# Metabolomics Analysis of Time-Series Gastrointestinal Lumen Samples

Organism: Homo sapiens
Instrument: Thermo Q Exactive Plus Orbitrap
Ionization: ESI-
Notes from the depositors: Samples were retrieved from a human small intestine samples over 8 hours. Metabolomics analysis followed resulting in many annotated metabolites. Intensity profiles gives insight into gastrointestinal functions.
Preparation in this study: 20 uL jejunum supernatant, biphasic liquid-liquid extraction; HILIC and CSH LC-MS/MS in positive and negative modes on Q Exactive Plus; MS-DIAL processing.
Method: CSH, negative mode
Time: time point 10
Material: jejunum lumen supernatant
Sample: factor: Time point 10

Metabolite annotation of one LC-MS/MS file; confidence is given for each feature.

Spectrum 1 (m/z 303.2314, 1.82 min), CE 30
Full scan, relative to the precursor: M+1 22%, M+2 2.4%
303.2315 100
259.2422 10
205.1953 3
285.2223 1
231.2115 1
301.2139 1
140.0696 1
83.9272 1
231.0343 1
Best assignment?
The ion is C20H31O2-. Class: Fatty Acyls. Possibly formed in the source. Confidence 1.00.
Fragment ions: 303.2315 C20H31O2- (precursor) | 259.2422 C19H31- loss of CO2 | 231.2115 C17H27- loss of C3H4O2 | 205.1953 C15H25- loss of C5H6O2

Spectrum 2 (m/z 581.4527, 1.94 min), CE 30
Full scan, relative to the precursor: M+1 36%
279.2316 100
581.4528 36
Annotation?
The ion is C36H62NaO4-. Another ion of the same compound would help confirm this. Confidence 0.93.
Fragment ions: 581.4528 C36H62NaO4- (precursor) | 279.2316 C18H31O2-

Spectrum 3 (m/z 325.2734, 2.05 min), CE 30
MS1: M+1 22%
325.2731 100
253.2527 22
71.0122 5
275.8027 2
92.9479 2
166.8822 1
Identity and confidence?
The ion is C20H37O3-. Confidence 0.97.
Fragment ions: 325.2731 C20H37O3- (precursor) | 253.2527 C17H33O- loss of C3H4O2

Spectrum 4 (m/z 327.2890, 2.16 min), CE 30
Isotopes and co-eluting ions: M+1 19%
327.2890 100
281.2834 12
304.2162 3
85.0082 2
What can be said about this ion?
The ion is C20H39O3-. Confidence 0.99.
Fragment ions: 327.2890 C20H39O3- (precursor) | 281.2834 C19H37O- loss of CH2O2

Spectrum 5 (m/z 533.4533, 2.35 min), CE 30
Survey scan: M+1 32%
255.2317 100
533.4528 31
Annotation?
The ion is C32H62NaO4-. Another ion of the same compound would help confirm this. Confidence 0.94.
Fragment ions: 533.4528 C32H62NaO4- (precursor) | 255.2317 C16H31O2-
